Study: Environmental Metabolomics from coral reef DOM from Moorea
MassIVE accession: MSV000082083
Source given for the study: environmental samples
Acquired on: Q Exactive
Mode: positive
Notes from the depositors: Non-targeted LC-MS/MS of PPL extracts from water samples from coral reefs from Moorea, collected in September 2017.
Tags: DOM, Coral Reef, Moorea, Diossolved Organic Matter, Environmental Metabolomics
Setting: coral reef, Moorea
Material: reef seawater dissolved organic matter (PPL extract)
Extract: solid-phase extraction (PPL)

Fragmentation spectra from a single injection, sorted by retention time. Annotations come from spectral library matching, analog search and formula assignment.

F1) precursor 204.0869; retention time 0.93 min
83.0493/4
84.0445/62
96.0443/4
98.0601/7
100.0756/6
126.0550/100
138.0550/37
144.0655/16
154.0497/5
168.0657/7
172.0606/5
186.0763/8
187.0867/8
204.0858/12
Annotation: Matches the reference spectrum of N-acetylglucosamine. Formula C8H15NO6, ion [M+H-H2O]+, structure CC(=O)NC1C(O)OC(CO)C(O)C1O. A positional isomer or stereoisomer could give the same spectrum.
Fragment ions: 84.0445 C4H6NO+ | 96.0443 C5H6NO+ | 98.0601 C5H8NO+ | 126.0550 C6H8NO2+ (loss of C2H6O3) | 138.0550 C7H8NO2+ (loss of CH6O3) | 144.0655 C6H10NO3+ (loss of C2H4O2) | 168.0657 C8H10NO3+ (loss of 2 H2O) | 186.0763 C8H12NO4+ (loss of H2O) | 204.0858 precursor

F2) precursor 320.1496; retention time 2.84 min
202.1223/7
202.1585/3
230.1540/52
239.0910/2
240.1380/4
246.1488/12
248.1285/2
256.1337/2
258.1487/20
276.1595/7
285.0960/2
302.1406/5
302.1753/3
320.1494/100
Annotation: Unassigned.

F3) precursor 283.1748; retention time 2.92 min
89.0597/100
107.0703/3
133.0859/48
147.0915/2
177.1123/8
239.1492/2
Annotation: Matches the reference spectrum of Hexaethylene glycol. Formula C12H26O7, ion [M+H]+, structure OCCOCCOCCOCCOCCOCCO. No standard was run, so an isomer is possible.
Fragment ions: 89.0597 C4H9O2+ | 133.0859 C6H13O3+ | 177.1123 C8H17O4+ | 239.1492 C10H23O6+ (loss of C2H4O)

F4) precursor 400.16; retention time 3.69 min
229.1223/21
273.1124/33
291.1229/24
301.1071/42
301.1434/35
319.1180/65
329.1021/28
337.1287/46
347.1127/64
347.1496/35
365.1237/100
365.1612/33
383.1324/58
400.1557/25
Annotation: Unassigned.

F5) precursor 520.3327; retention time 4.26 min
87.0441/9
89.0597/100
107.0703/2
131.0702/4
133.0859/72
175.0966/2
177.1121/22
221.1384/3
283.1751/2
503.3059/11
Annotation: C22H46O12, seen as [M+NH4]+. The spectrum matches undecaethylene glycol, C(COCCOCCOCCOCCOCCOCCOCCOCCO)OCCOCCO (MSI level 2). Belongs to Organooxygen compounds.
Fragment ions: 87.0441 C4H7O2+ | 89.0597 C4H9O2+ | 131.0702 C6H11O3+ | 133.0859 C6H13O3+ | 175.0966 C8H15O4+ | 177.1121 C8H17O4+ | 221.1384 C10H21O5+ | 503.3059 C22H47O12+ (loss of NH3)
